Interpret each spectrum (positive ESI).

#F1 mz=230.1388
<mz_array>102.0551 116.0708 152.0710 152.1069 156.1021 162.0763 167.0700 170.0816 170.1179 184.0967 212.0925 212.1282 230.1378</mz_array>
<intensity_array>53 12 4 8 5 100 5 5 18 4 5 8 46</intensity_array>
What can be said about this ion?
Ion C11H20NO4+, likely [M+H]+ of C11H19NO4; structure open. Elutes at 1.6 min.
Fragment ions: 102.0551 C4H8NO2+; 116.0708 C5H10NO2+; 152.0710 C8H10NO2+ loss of C3H10O2; 152.1069 C9H14NO+ loss of C2H6O3; 156.1021 C8H14NO2+ loss of C3H6O2; 162.0763 C6H12NO4+ loss of C5H8; 167.0700 C9H11O3+ loss of C2H9NO; 170.0816 C8H12NO3+ loss of C3H8O; 170.1179 C9H16NO2+ loss of C2H4O2; 184.0967 C9H14NO3+ loss of C2H6O; 212.1282 C11H18NO3+ loss of H2O; 230.1378 C11H20NO4+ (precursor)

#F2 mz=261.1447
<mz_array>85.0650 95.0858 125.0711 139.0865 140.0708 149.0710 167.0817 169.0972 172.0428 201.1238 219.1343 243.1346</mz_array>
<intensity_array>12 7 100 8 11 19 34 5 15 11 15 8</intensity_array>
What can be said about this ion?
Ion C11H21N2O5+, likely [M+H]+ of C11H20N2O5; structure open. Elutes at 1.3 min.
Fragment ions: 85.0650 C5H9O+; 95.0858 C7H11+; 125.0711 C6H9N2O+; 139.0865 C7H11N2O+; 140.0708 C7H10NO2+; 149.0710 C8H9N2O+; 167.0817 C8H11N2O2+ loss of C3H10O3; 169.0972 C8H13N2O2+ loss of C3H8O3; 201.1238 C9H17N2O3+ loss of C2H4O2; 219.1343 C9H19N2O4+ loss of C2H2O; 243.1346 C11H19N2O4+ loss of H2O

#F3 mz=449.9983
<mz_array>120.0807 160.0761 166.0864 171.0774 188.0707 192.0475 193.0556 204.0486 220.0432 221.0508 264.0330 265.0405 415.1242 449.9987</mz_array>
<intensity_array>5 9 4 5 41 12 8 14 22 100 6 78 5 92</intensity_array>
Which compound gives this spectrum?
No annotation. Elutes at 1.4 min.

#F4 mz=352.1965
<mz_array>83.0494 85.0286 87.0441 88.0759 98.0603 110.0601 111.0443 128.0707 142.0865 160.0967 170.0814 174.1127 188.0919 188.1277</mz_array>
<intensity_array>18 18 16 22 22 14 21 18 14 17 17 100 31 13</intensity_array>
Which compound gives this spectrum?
The ion is C15H30NO8+. Likely class: Organooxygen compounds. Elutes at 1.0 min.
Fragment ions: 83.0494 C5H7O+; 85.0286 C4H5O2+; 87.0441 C4H7O2+; 88.0759 C4H10NO+; 98.0603 C5H8NO+; 110.0601 C6H8NO+; 111.0443 C6H7O2+; 128.0707 C6H10NO2+; 142.0865 C7H12NO2+; 160.0967 C7H14NO3+; 170.0814 C8H12NO3+; 174.1127 C8H16NO3+; 188.0919 C8H14NO4+; 188.1277 C9H18NO3+

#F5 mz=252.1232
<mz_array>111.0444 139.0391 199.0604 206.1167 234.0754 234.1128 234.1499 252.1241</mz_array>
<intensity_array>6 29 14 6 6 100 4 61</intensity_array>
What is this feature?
Ion C13H18NO4+, likely [M+H]+ of C13H17NO4; structure open. Elutes at 1.7 min.
Fragment ions: 111.0444 C6H7O2+; 139.0391 C7H7O3+; 234.1128 C13H16NO3+ loss of H2O; 252.1241 C13H18NO4+ (precursor)

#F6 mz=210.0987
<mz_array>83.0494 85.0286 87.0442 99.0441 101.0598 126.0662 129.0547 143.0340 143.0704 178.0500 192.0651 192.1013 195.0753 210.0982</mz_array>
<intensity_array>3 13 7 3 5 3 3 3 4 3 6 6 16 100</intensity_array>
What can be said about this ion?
Ion C8H12N5O2+, likely [M+H]+ of C8H11N5O2; structure open. Elutes at 1.5 min.
Fragment ions: 83.0494 C5H7O+; 85.0286 C4H5O2+; 87.0442 C4H7O2+; 99.0441 C5H7O2+; 101.0598 C5H9O2+; 126.0662 C5H8N3O+ loss of C3H4N2O; 192.0651 C8H8N4O2+•; 195.0753 C7H9N5O2+•; 210.0982 C8H12N5O2+ (precursor)

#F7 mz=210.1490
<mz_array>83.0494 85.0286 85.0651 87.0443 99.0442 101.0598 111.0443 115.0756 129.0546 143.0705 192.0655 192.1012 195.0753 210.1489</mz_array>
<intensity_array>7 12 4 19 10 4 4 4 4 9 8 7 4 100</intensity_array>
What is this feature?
The ion is C12H20NO2+. Elutes at 1.3 min.
Fragment ions: 83.0494 C5H7O+; 85.0286 C4H5O2+; 85.0651 C5H9O+; 87.0443 C4H7O2+; 99.0442 C5H7O2+; 101.0598 C5H9O2+; 111.0443 C6H7O2+ loss of C6H13N; 115.0756 C6H11O2+ loss of C6H9N; 210.1489 C12H20NO2+ (precursor)

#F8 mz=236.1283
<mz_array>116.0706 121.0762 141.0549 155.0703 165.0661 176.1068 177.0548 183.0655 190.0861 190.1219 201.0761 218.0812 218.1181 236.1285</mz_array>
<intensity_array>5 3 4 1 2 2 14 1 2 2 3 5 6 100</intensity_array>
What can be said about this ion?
Ion C13H18NO3+, likely [M+H]+ of C13H17NO3; structure open. Elutes at 1.5 min.
Fragment ions: 116.0706 C5H10NO2+; 141.0549 C7H9O3+ loss of C6H9N; 155.0703 C8H11O3+ loss of C5H7N; 176.1068 C11H14NO+ loss of C2H4O2; 177.0548 C10H9O3+ loss of C3H9N; 190.0861 C11H12NO2+ loss of C2H6O; 190.1219 C12H16NO+ loss of CH2O2; 218.1181 C13H16NO2+ loss of H2O; 236.1285 C13H18NO3+ (precursor)

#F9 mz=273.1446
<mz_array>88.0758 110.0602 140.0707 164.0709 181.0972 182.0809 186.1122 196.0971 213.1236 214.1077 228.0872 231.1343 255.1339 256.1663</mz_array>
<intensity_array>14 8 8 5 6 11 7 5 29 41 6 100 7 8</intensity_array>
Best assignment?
The ion is C12H21N2O5+. Elutes at 1.7 min.
Fragment ions: 88.0758 C4H10NO+; 110.0602 C6H8NO+; 140.0707 C7H10NO2+; 164.0709 C9H10NO2+; 181.0972 C9H13N2O2+ loss of C3H8O3; 182.0809 C9H12NO3+ loss of C3H9NO2; 186.1122 C9H16NO3+ loss of C3H5NO2; 196.0971 C10H14NO3+ loss of C2H7NO2; 213.1236 C10H17N2O3+ loss of C2H4O2; 214.1077 C10H16NO4+ loss of C2H5NO; 228.0872 C10H14NO5+ loss of C2H7N; 231.1343 C10H19N2O4+ loss of C2H2O; 255.1339 C12H19N2O4+ loss of H2O

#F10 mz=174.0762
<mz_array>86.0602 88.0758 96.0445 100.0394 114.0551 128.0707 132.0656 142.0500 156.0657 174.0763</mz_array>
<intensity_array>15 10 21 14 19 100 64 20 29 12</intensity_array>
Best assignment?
Ion C7H12NO4+, likely [M+H]+ of C7H11NO4; structure open. Likely class: Carboxylic acids and derivatives. Elutes at 1.7 min.
Fragment ions: 86.0602 C4H8NO+ loss of C3H4O3; 88.0758 C4H10NO+ loss of C3H2O3; 96.0445 C5H6NO+ loss of C2H6O3; 100.0394 C4H6NO2+ loss of C3H6O2; 114.0551 C5H8NO2+ loss of C2H4O2; 128.0707 C6H10NO2+ loss of CH2O2; 132.0656 C5H10NO3+ loss of C2H2O; 142.0500 C6H8NO3+ loss of CH4O; 156.0657 C7H10NO3+ loss of H2O; 174.0763 C7H12NO4+ (precursor)

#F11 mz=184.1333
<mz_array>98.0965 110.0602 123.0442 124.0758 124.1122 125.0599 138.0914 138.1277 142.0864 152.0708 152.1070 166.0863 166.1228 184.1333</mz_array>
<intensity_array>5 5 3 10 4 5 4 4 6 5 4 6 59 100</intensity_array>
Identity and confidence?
Ion C10H18NO2+, likely [M+H]+ of C10H17NO2; structure open. Elutes at 1.1 min.
Fragment ions: 98.0965 C6H12N+ loss of C4H6O2; 110.0602 C6H8NO+ loss of C4H10O; 124.0758 C7H10NO+ loss of C3H8O; 124.1122 C8H14N+ loss of C2H4O2; 125.0599 C7H9O2+ loss of C3H9N; 138.0914 C8H12NO+ loss of C2H6O; 138.1277 C9H16N+ loss of CH2O2; 142.0864 C7H12NO2+ loss of C3H6; 152.1070 C9H14NO+ loss of CH4O; 166.1228 C10H16NO+ loss of H2O; 184.1333 C10H18NO2+ (precursor)

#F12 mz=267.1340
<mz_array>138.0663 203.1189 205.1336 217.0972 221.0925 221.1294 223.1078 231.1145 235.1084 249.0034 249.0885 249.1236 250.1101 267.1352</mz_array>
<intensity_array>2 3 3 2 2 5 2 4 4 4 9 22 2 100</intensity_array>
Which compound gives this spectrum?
The ion is C13H19N2O4+. Elutes at 1.5 min.
Fragment ions: 203.1189 C12H15N2O+ loss of CH2O2 + H2O; 205.1336 C12H17N2O+ loss of CH2O3; 217.0972 C12H13N2O2+ loss of CH6O2; 221.0925 C11H13N2O3+ loss of C2H6O; 221.1294 C12H17N2O2+ loss of CH2O2; 223.1078 C11H15N2O3+ loss of C2H4O; 235.1084 C12H15N2O3+ loss of CH4O; 249.1236 C13H17N2O3+ loss of H2O; 267.1352 C13H19N2O4+ (precursor)

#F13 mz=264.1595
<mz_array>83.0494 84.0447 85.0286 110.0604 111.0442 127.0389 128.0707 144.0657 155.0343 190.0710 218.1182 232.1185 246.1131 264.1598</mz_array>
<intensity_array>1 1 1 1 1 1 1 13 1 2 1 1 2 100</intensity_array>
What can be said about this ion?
The ion is C15H22NO3+. Elutes at 1.3 min.
Fragment ions: 83.0494 C5H7O+; 84.0447 C4H6NO+; 85.0286 C4H5O2+; 110.0604 C6H8NO+; 111.0442 C6H7O2+; 127.0389 C6H7O3+; 128.0707 C6H10NO2+; 144.0657 C6H10NO3+; 218.1182 C13H16NO2+ loss of C2H6O; 264.1598 C15H22NO3+ (precursor)

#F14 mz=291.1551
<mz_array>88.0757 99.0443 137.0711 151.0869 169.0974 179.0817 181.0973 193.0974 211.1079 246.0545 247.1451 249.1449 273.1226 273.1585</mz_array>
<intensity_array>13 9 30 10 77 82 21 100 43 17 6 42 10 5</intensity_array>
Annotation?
Ion C12H23N2O6+, likely [M+H]+ of C12H22N2O6; structure open. Elutes at 1.2 min.
Fragment ions: 88.0757 C4H10NO+; 99.0443 C5H7O2+; 137.0711 C7H9N2O+; 151.0869 C8H11N2O+; 169.0974 C8H13N2O2+; 179.0817 C9H11N2O2+; 181.0973 C9H13N2O2+; 193.0974 C10H13N2O2+ loss of C2H10O4; 211.1079 C10H15N2O3+ loss of C2H8O3; 249.1449 C10H21N2O5+ loss of C2H2O

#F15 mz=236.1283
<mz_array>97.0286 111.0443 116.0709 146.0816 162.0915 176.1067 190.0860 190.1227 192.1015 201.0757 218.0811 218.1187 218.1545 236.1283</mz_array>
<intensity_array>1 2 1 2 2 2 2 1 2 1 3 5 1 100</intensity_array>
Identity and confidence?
The ion is C13H18NO3+. Elutes at 1.1 min.
Fragment ions: 97.0286 C5H5O2+; 111.0443 C6H7O2+; 116.0709 C5H10NO2+; 146.0816 C6H12NO3+ loss of C7H6; 162.0915 C10H12NO+ loss of C3H6O2; 176.1067 C11H14NO+ loss of C2H4O2; 190.0860 C11H12NO2+ loss of C2H6O; 190.1227 C12H16NO+ loss of CH2O2; 192.1015 C11H14NO2+ loss of C2H4O; 218.1187 C13H16NO2+ loss of H2O; 236.1283 C13H18NO3+ (precursor)

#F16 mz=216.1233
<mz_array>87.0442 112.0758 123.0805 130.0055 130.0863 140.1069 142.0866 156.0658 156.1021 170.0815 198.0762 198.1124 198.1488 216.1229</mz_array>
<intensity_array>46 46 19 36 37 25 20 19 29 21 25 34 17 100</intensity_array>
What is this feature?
Ion C10H18NO4+, likely [M+H]+ of C10H17NO4; structure open. Elutes at 1.6 min.
Fragment ions: 87.0442 C4H7O2+; 112.0758 C6H10NO+; 123.0805 C8H11O+ loss of C2H7NO3; 130.0863 C6H12NO2+ loss of C4H6O2; 140.1069 C8H14NO+ loss of C2H4O3; 142.0866 C7H12NO2+ loss of C3H6O2; 156.0658 C7H10NO3+ loss of C3H8O; 156.1021 C8H14NO2+ loss of C2H4O2; 170.0815 C8H12NO3+ loss of C2H6O; 198.1124 C10H16NO3+ loss of H2O; 216.1229 C10H18NO4+ (precursor)

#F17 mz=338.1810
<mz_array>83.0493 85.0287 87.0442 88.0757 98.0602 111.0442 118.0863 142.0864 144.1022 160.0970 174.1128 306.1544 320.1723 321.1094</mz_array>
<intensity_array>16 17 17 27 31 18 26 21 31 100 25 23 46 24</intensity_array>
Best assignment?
Ion C14H28NO8+, likely [M+H]+ of C14H27NO8; structure open. Likely class: Organooxygen compounds. Elutes at 1.0 min.
Fragment ions: 83.0493 C5H7O+; 85.0287 C4H5O2+; 87.0442 C4H7O2+; 88.0757 C4H10NO+; 98.0602 C5H8NO+; 111.0442 C6H7O2+; 118.0863 C5H12NO2+; 142.0864 C7H12NO2+; 144.1022 C7H14NO2+; 160.0970 C7H14NO3+; 174.1128 C8H16NO3+; 306.1544 C13H24NO7+ loss of CH4O

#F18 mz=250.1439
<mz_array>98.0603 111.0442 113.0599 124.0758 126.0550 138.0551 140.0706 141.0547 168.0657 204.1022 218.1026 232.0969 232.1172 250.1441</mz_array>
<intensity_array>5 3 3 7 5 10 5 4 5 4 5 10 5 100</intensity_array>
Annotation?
The ion is C14H20NO3+. Elutes at 1.5 min.
Fragment ions: 98.0603 C5H8NO+; 111.0442 C6H7O2+; 113.0599 C6H9O2+; 124.0758 C7H10NO+; 126.0550 C6H8NO2+; 138.0551 C7H8NO2+; 140.0706 C7H10NO2+; 141.0547 C7H9O3+; 168.0657 C8H10NO3+ loss of C6H10; 204.1022 C12H14NO2+ loss of C2H6O; 250.1441 C14H20NO3+ (precursor)

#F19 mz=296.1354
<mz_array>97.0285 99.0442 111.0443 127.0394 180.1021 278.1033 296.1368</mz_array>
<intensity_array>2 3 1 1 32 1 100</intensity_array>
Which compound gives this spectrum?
Ion C12H18N5O4+; neutral C12H17N5O4, RDBE 7; structure open. Elutes at 1.1 min.
Fragment ions: 97.0285 C5H5O2+; 99.0442 C5H7O2+; 111.0443 C6H7O2+; 127.0394 C6H7O3+; 180.1021 C10H14NO2+; 296.1368 C12H18N5O4+ (precursor)

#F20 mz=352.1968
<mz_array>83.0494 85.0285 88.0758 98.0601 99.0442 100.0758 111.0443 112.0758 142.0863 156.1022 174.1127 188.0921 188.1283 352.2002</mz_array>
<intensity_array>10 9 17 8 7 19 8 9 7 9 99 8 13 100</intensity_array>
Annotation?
No confident match or formula. Elutes at 0.9 min.

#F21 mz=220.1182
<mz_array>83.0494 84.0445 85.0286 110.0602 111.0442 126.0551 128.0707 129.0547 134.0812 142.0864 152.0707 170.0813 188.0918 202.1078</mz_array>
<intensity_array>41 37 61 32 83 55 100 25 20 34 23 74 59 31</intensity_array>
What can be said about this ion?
Ion C9H18NO5+, likely [M+H]+ of C9H17NO5; structure open. Likely class: Organooxygen compounds. Elutes at 1.0 min.
Fragment ions: 83.0494 C5H7O+; 84.0445 C4H6NO+; 85.0286 C4H5O2+; 110.0602 C6H8NO+; 111.0442 C6H7O2+; 126.0551 C6H8NO2+ loss of C3H10O3; 128.0707 C6H10NO2+ loss of C3H8O3; 129.0547 C6H9O3+ loss of C3H9NO2; 134.0812 C5H12NO3+ loss of C4H6O2; 142.0864 C7H12NO2+ loss of C2H6O3; 152.0707 C8H10NO2+ loss of CH8O3; 170.0813 C8H12NO3+ loss of CH6O2; 188.0918 C8H14NO4+ loss of CH4O; 202.1078 C9H16NO4+ loss of H2O

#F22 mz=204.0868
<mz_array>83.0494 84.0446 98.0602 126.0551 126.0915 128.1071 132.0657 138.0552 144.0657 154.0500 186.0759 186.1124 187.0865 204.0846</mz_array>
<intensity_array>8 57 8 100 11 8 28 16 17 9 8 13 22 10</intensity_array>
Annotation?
The ion is C8H14NO5+. Possibly formed in the source. Elutes at 1.0 min.
Fragment ions: 83.0494 C5H7O+; 84.0446 C4H6NO+; 98.0602 C5H8NO+; 126.0551 C6H8NO2+ loss of C2H6O3; 126.0915 C7H12NO+ loss of CH2O4; 132.0657 C5H10NO3+ loss of C3H4O2; 138.0552 C7H8NO2+ loss of CH6O3; 144.0657 C6H10NO3+ loss of C2H4O2; 154.0500 C7H8NO3+ loss of CH6O2; 186.0759 C8H12NO4+ loss of H2O; 204.0846 C8H14NO5+ (precursor)

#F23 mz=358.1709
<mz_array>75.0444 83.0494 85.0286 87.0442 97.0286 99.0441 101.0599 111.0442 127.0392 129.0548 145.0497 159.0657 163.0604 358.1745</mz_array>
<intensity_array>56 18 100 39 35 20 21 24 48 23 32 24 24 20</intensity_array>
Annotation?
Ion C13H28NO10+, likely [M+NH4]+ of C13H24O10; structure open. Elutes at 1.0 min.
Fragment ions: 75.0444 C3H7O2+; 83.0494 C5H7O+; 85.0286 C4H5O2+; 87.0442 C4H7O2+; 97.0286 C5H5O2+; 99.0441 C5H7O2+; 101.0599 C5H9O2+; 111.0442 C6H7O2+; 127.0392 C6H7O3+; 129.0548 C6H9O3+; 145.0497 C6H9O4+; 159.0657 C7H11O4+; 163.0604 C6H11O5+; 358.1745 C13H28NO10+ (precursor)

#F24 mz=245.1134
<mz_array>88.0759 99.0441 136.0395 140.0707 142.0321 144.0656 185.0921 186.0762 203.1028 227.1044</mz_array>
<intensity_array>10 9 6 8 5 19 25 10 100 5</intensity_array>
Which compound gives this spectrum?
The ion is C10H17N2O5+. Likely class: Carboxylic acids and derivatives. Elutes at 1.5 min.
Fragment ions: 88.0759 C4H10NO+; 99.0441 C5H7O2+; 136.0395 C7H6NO2+; 140.0707 C7H10NO2+; 144.0656 C6H10NO3+; 185.0921 C8H13N2O3+ loss of C2H4O2; 186.0762 C8H12NO4+ loss of C2H5NO; 203.1028 C8H15N2O4+ loss of C2H2O

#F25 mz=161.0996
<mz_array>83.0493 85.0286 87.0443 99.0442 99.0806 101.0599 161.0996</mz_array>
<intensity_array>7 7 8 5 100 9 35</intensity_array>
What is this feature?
The ion is C8H17OS+. Elutes at 1.3 min.
Structure candidates for C8H17OS [M]+, most likely first: CCCC(=O)CC[S+](C)C (in silico): 0.06; CC(=O)CCCC[S+](C)C (in silico): 0.04; CC(C)C(=O)CC[S+](C)C (in silico): 0.03; other: 0.87
Fragment ions: 83.0493 C5H7O+ loss of C3H10S; 99.0806 C6H11O+ loss of C2H6S; 161.0996 C8H17OS+ (precursor)

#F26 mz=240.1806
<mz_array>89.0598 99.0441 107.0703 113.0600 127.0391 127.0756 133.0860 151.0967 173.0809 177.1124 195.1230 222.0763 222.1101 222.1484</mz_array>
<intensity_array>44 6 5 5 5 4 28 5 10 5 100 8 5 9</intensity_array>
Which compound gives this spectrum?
Ion C10H26NO5+, likely [M+NH4]+ of C10H22O5; structure open. Likely class: Organooxygen compounds. Elutes at 1.8 min.
Structure candidates for C10H22O5 [M+NH4]+, most likely first: 3,6,9,12-Tetraoxatetradecan-1-ol, CCOCCOCCOCCOCCO: 0.43; other: 0.57
Fragment ions: 89.0598 C4H9O2+; 99.0441 C5H7O2+; 107.0703 C4H11O3+; 113.0600 C6H9O2+; 127.0756 C7H11O2+; 151.0967 C6H15O4+ loss of C4H11NO; 177.1124 C8H17O4+ loss of C2H9NO; 195.1230 C8H19O5+ loss of C2H7N

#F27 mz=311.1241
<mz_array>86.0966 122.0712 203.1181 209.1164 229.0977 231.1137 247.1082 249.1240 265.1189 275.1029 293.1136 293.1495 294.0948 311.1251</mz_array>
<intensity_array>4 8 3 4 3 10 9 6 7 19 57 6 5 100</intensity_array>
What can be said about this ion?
The ion is C14H19N2O6+. Elutes at 1.1 min.
Fragment ions: 86.0966 C5H12N+; 203.1181 C12H15N2O+; 229.0977 C13H13N2O2+ loss of CH6O4; 231.1137 C13H15N2O2+ loss of CH4O4; 247.1082 C13H15N2O3+ loss of CH2O2 + H2O; 249.1240 C13H17N2O3+ loss of CH2O3; 265.1189 C13H17N2O4+ loss of CH2O2; 275.1029 C14H15N2O4+ loss of 2 H2O; 293.1136 C14H17N2O5+ loss of H2O; 311.1251 C14H19N2O6+ (precursor)

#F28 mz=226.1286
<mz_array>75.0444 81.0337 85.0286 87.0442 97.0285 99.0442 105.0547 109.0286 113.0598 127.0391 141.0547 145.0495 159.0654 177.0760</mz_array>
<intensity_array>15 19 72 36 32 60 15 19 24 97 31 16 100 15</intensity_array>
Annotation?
Ion C8H20NO6+, likely [M+NH4]+ of C8H16O6; structure open. Likely class: Organooxygen compounds. Elutes at 1.0 min.
Fragment ions: 75.0444 C3H7O2+; 81.0337 C5H5O+; 85.0286 C4H5O2+; 87.0442 C4H7O2+; 97.0285 C5H5O2+; 99.0442 C5H7O2+; 105.0547 C4H9O3+; 109.0286 C6H5O2+; 113.0598 C6H9O2+; 127.0391 C6H7O3+ loss of C2H13NO3; 141.0547 C7H9O3+ loss of CH11NO3; 145.0495 C6H9O4+ loss of C2H11NO2; 159.0654 C7H11O4+ loss of CH9NO2; 177.0760 C7H13O5+ loss of CH7NO

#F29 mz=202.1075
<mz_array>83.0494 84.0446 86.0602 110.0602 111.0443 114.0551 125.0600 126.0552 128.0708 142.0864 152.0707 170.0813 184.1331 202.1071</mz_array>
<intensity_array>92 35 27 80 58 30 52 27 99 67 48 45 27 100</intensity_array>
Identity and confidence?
The ion is C9H16NO4+. Elutes at 1.1 min.
Fragment ions: 83.0494 C5H7O+; 84.0446 C4H6NO+; 86.0602 C4H8NO+; 110.0602 C6H8NO+ loss of C3H8O3; 111.0443 C6H7O2+ loss of C3H9NO2; 114.0551 C5H8NO2+ loss of C4H8O2; 125.0600 C7H9O2+ loss of C2H7NO2; 126.0552 C6H8NO2+ loss of C3H8O2; 128.0708 C6H10NO2+ loss of C3H6O2; 142.0864 C7H12NO2+ loss of C2H4O2; 152.0707 C8H10NO2+ loss of CH6O2; 170.0813 C8H12NO3+ loss of CH4O; 202.1071 C9H16NO4+ (precursor)

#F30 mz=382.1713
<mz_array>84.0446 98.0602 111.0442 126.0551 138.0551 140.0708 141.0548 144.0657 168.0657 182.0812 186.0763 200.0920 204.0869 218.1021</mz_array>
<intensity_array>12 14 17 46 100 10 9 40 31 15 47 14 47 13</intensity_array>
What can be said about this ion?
Ion C15H28NO10+, likely [M+H]+ of C15H27NO10; structure open. Likely class: Organooxygen compounds. Elutes at 1.1 min.
Fragment ions: 84.0446 C4H6NO+; 98.0602 C5H8NO+; 111.0442 C6H7O2+; 126.0551 C6H8NO2+; 138.0551 C7H8NO2+; 140.0708 C7H10NO2+; 141.0548 C7H9O3+; 144.0657 C6H10NO3+; 168.0657 C8H10NO3+; 182.0812 C9H12NO3+; 186.0763 C8H12NO4+; 200.0920 C9H14NO4+; 204.0869 C8H14NO5+; 218.1021 C9H16NO5+

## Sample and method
Source given for the study: Ocean Environmental Samples
MS platform: Q Exactive
This injection: method: Q Exactive LC-MS
Dataset: 220420 PlumesBlooms EnvMetabOrbi
